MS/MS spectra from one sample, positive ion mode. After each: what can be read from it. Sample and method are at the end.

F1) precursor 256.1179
strong (>30%): 136.075 [C8H10NO+]
medium (5-30%): 103.038 [C4H7O3+] 256.116 [C12H18NO5+ precursor]
weak (<5%): 121.064 [C8H9O+] 137.059 165.053 211.094 238.068 238.105 238.140
Ion C12H18NO5+, likely [M+H]+ of C12H17NO5; structure open. Likely class: Carboxylic acids and derivatives. Eluted at 57 s.
Possible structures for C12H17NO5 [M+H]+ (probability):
- NC(Cc1ccc(O)cc1)C(=O)OCC(O)CO: 26%
- 1,2-dihydroxypropyl 2-amino-3-(3-hydroxyphenyl)propanoate, CC(O)C(O)OC(=O)C(N)Cc1cccc(O)c1: 4%
- NC(Cc1ccc(O)cc1)C(=O)OC(CO)CO (in silico): 4%
- other: 66%

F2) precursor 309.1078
strong (>30%): 309.108 [C14H17N2O6+ precursor]
medium (5-30%): 273.086 [C14H13N2O4+ (loss of 2 H2O)] 291.096 [C14H15N2O5+ (loss of H2O)]
weak (<5%): 245.093 247.106 [C13H15N2O3+ (loss of CH2O3)] 263.102 [C13H15N2O4+ (loss of CH2O2)] 281.112 [C13H17N2O5+ (loss of CO)] 291.133 292.082 292.120
Ion formula C14H17N2O6+; adduct and structure open. Eluted at 69 s.
Possible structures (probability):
- Indicaxanthin, O=C([O-])C1=CC(=CC=[N+]2CCCC2C(=O)O)CC(C(=O)O)N1 as [M+H]+: 21%
- O=C(O)C1=NC(C(=O)O)CC(C=CNC(CCCO)C(=O)O)=C1 as [M+H-H2O]+: 4%
- other: 75%

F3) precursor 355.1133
strong (>30%): 337.102 [C15H17N2O7+ (loss of H2O)] 355.111 [C15H19N2O8+ precursor]
medium (5-30%): 275.102 [C14H15N2O4+ (loss of CH4O4)] 291.097 [C14H15N2O5+ (loss of CH2O2 + H2O)] 293.112 [C14H17N2O5+ (loss of CH2O3)] 319.091 [C15H15N2O6+ (loss of 2 H2O)]
weak (<5%): 247.107 295.092 309.108 [C14H17N2O6+ (loss of CH2O2)] 337.137
Ion C15H19N2O8+, likely [M+H]+ of C15H18N2O8; structure open. Eluted at 54 s.
Possible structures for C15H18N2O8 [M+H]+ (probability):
- O=C(O)CCCC(NC=CC1=CC(C(=O)O)=NC(C(=O)O)C1)C(=O)O (in silico): 8%
- Nc1c(CC(=O)O)c(N)c(CC(=O)O)c(CC(=O)O)c1CCC(=O)O: 4%
- Nc1c(CCC(=O)O)c(CC(=O)O)c(N)c(CC(=O)O)c1CC(=O)O: 3%
- other: 85%

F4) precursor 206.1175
strong (>30%): 206.117 [C12H16NO2+ precursor]
medium (5-30%): 86.096 [C5H12N+]
weak (<5%): 74.060 [C3H8NO+] 103.039 118.086 [C5H12NO2+ (loss of C7H4)] 146.059 [C9H8NO+ (loss of C3H8O)] 160.074 [C10H10NO+ (loss of C2H6O)] 178.083 188.069 188.106 [C12H14NO+ (loss of H2O)]
Ion formula C12H16NO2+; adduct and structure open. Eluted at 59 s.

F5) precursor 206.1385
strong (>30%): 86.096 [C5H12N+]
medium (5-30%): 103.038 [C4H7O3+] 118.086 [C5H12NO2+ (loss of C4H8O2)]
weak (<5%): 69.069 160.075 174.076 178.085 188.069 188.106 188.127
Ion C9H20NO4+, likely [M+H]+ of C9H19NO4; structure open. Likely class: Carboxylic acids and derivatives. Eluted at 60 s.
Possible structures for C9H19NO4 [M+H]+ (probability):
- 2,3-dihydroxypropyl (2S)-2-amino-4-methylpentanoate, CC(C)CC(N)C(=O)OCC(O)CO (in silico): 7%
- CCC(C)C(N)C(=O)OCC(O)CO (in silico): 6%
- other: 87%

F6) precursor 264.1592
strong (>30%): 264.158 [C15H22NO3+ precursor]
medium (5-30%): 144.065 [C6H10NO3+]
weak (<5%): 103.038 134.081 190.070 218.080 236.090 246.073 246.109 246.148
Ion formula C15H22NO3+; adduct and structure open. Eluted at 64 s.

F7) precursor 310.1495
strong (>30%): 148.096 [C6H14NO3+] 158.081 [C7H12NO3+] 218.101 [C9H16NO5+ (loss of C3H8O3)]
medium (5-30%): 74.060 [C3H8NO+] 103.038 [C4H7O3+] 130.086 [C6H12NO2+] 144.065 [C6H10NO3+]
weak (<5%): 116.070 190.107 292.079
Ion C12H24NO8+, likely [M+H]+ of C12H23NO8; structure open. Eluted at 54 s.
Possible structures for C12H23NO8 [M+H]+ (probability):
- COC1OC(CC2(CO)NCC(O)C2O)C(O)C(O)C1O: 7%
- COC1OC(CN2CC(O)C(O)C2CO)C(O)C(O)C1O: 5%
- other: 88%

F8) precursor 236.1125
strong (>30%): 116.070 [C5H10NO2+]
medium (5-30%): 84.044 [C4H6NO+] 103.038 [C4H7O3+] 144.065 [C6H10NO3+ (loss of C3H8O3)] 162.075 [C6H12NO4+ (loss of C3H6O2)] 186.075 [C8H12NO4+ (loss of CH6O2)] 204.086 [C8H14NO5+ (loss of CH4O)] 218.101 [C9H16NO5+ (loss of H2O)] 236.111 [C9H18NO6+ precursor]
weak (<5%): 130.049
Ion C9H18NO6+, likely [M+H]+ of C9H17NO6; structure open. Eluted at 50 s.
Possible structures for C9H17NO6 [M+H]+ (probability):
- COC(=O)CCC(N)C(=O)OCC(O)CO (in silico): 14%
- other: 86%

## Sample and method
Source given for the study: environmental samples
Mass spectrometer: LTQ Orbitrap Elite
Material: seawater or river water, PPL solid-phase extract
Dataset: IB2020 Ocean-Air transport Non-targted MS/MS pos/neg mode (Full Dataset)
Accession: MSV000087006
